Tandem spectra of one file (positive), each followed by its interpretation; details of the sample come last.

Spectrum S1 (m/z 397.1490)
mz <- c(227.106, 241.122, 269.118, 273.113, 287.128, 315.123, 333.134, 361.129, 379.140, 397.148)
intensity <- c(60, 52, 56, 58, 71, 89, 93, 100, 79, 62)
Ion C19H25O9+, likely [M+H]+ of C19H24O9; structure open. Elutes at 4.2 min.

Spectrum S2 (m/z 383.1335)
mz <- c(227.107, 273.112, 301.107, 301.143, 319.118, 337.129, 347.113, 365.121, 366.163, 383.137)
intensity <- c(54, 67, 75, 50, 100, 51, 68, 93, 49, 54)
Ion C18H23O9+, likely [M+H]+ of C18H22O9; structure open. Elutes at 4.0 min.

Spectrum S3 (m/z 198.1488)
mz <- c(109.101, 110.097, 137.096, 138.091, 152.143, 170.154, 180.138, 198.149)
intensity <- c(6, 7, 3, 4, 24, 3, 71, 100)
Composition C11H20NO2+; not identified further. Elutes at 5.5 min.

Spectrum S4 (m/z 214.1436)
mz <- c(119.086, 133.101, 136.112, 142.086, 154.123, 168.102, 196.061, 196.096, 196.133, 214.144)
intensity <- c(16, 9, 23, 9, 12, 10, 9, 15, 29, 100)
Composition C11H20NO3+; not identified further. Elutes at 2.4 min.

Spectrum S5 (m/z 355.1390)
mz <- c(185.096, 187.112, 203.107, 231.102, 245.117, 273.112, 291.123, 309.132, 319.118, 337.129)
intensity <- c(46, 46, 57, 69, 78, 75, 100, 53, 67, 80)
Ion C17H23O8+, likely [M+H]+ of C17H22O8; structure open. Elutes at 4.7 min.

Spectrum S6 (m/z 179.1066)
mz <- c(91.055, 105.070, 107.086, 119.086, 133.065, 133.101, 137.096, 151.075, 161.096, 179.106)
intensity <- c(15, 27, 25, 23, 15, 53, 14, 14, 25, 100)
Composition C11H15O2+; not identified further. Elutes at 4.9 min.

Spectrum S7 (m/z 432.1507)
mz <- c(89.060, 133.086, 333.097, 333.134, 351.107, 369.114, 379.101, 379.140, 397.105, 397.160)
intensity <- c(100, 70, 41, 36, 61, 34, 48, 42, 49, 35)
Ion C18H26NO11+, likely [M+NH4]+ of C18H22O11; structure open. Elutes at 3.5 min.

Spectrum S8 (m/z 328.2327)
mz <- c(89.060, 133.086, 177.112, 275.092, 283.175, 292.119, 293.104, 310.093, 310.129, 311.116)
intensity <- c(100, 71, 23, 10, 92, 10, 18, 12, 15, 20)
Ion C14H34NO7+, likely [M+NH4]+ of C14H30O7; structure open. Likely class: Organooxygen compounds. Elutes at 2.9 min.

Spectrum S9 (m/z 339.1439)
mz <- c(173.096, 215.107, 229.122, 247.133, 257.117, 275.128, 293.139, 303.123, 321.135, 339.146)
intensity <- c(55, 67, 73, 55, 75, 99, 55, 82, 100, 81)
Composition C17H23O7+; not identified further. Elutes at 4.7 min.

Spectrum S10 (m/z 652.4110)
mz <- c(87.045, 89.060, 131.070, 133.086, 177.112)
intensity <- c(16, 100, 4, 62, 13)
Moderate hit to HO-PEG14-OH, OCCOCCOCCOCCOCCOCCOCCOCCOCCOCCOCCOCCOCCOCCO; C28H58O15 as [M+NH4]+. The formula is firmer than the structure. Elutes at 4.7 min.

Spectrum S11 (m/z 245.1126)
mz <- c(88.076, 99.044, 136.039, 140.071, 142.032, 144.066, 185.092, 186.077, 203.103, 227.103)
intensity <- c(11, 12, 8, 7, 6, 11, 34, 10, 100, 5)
Composition C10H17N2O5+; not identified further. Likely class: Carboxylic acids and derivatives. Elutes at 1.4 min.

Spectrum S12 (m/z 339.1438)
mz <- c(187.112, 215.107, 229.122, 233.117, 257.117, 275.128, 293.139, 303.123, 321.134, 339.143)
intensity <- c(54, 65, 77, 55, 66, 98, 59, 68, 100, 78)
Composition C17H23O7+; not identified further. Elutes at 5.1 min.

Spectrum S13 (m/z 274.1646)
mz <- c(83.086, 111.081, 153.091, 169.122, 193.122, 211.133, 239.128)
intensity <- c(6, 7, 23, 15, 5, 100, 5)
Ion C13H24NO5+, likely [M+NH4]+ of C13H20O5; structure open. Elutes at 4.5 min.

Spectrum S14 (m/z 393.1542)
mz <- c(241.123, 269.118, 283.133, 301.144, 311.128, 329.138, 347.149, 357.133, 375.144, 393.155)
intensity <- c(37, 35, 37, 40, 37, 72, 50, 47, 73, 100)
Composition C20H25O8+; not identified further. Elutes at 5.3 min.

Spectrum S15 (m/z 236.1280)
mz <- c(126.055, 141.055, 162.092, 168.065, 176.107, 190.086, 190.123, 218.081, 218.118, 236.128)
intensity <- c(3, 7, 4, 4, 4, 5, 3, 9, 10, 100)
Composition C13H18NO3+; not identified further. Elutes at 1.5 min.

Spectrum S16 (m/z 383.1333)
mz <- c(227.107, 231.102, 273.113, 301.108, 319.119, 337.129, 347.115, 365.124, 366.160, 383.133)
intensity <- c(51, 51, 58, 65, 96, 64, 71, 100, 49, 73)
Composition C18H23O9+; not identified further. Elutes at 3.7 min.

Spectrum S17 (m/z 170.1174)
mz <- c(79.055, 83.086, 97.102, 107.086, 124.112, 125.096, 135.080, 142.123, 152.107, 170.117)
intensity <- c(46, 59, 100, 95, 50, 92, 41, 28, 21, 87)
Composition C9H16NO2+; not identified further. Elutes at 4.1 min.
Candidates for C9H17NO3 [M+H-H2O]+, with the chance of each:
- 9-amino-9-oxononanoic acid, NC(=O)CCCCCCCC(=O)O 10%
- none of these 90%

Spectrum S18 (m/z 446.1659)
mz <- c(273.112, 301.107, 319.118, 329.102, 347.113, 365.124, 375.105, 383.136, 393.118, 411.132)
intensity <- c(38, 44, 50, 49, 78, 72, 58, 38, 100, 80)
Ion C19H28NO11+, likely [M+NH4]+ of C19H24O11; structure open. Elutes at 2.9 min.

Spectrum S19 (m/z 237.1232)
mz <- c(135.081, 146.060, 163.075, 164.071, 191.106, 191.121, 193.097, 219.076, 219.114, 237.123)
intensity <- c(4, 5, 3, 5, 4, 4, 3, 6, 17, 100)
Composition C12H17N2O3+; not identified further. Elutes at 1.9 min.

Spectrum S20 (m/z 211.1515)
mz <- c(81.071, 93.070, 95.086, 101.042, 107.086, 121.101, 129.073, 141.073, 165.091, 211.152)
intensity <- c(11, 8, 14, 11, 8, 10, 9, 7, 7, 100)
Composition C13H23S+; not identified further. Elutes at 3.5 min.

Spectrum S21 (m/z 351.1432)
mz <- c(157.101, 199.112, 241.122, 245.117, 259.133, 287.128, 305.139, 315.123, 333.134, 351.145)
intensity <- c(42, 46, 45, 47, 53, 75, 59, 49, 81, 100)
Composition C18H23O7+; not identified further. Elutes at 5.2 min.

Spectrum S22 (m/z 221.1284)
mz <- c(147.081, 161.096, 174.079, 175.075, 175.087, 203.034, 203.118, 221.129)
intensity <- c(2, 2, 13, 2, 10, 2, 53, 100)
Ion C12H17N2O2+, likely [M+H]+ of C12H16N2O2; structure open. Elutes at 3.2 min.

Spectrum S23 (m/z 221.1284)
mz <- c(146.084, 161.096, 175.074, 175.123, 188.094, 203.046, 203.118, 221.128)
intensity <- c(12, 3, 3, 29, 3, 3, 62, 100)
Composition C12H17N2O2+; not identified further. Elutes at 2.4 min.

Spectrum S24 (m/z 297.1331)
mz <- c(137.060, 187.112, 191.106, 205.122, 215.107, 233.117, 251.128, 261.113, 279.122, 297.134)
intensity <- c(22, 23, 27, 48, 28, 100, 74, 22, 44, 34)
Ion C15H21O6+, likely [M+H]+ of C15H20O6; structure open. Elutes at 4.6 min.

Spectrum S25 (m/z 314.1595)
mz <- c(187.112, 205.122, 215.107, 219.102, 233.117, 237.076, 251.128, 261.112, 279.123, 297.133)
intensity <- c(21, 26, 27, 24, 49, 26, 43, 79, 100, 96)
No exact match. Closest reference: Ambrosic acid, C=C(C(=O)O)C1CC2(C)C(=O)CCC23OC1CC3C ([M+NH4]+ 282.1700), shifted by +31.9898 (+O2). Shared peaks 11, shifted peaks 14. Likely C15H20O6, observed as [M+NH4]+. Treat the relationship as a lead only. Elutes at 5.2 min.

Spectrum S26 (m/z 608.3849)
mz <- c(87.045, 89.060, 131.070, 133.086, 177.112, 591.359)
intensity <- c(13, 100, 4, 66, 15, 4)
Formula C26H54O14, ion [M+NH4]+. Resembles HO-PEG13-OH (OCCOCCOCCOCCOCCOCCOCCOCCOCCOCCOCCOCCOCCO) but not peak for peak; possibly an isomer. Elutes at 4.5 min.

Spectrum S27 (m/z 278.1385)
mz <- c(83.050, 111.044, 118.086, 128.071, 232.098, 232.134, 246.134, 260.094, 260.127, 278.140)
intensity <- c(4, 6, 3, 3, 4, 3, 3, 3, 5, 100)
Composition C15H20NO4+; not identified further. Elutes at 1.4 min.

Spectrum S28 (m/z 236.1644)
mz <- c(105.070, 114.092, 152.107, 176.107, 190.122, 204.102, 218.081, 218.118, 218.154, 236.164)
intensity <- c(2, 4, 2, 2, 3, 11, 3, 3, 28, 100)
Composition C14H22NO2+; not identified further. Elutes at 3.9 min.

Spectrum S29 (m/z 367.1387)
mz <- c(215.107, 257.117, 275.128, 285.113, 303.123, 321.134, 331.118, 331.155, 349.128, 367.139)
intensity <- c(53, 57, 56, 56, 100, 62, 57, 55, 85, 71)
Composition C18H23O8+; not identified further. Elutes at 4.8 min.

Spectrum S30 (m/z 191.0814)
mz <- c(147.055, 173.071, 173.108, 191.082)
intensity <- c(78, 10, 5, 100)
Composition C10H11N2O2+; not identified further. Elutes at 3.6 min.

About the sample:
Source given for the study: environmental samples
Acquired on: Q Exactive
Preparation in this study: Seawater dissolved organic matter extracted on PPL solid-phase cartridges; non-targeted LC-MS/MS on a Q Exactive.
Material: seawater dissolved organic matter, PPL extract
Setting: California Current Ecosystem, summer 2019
Extract: PPL solid-phase extraction
Title: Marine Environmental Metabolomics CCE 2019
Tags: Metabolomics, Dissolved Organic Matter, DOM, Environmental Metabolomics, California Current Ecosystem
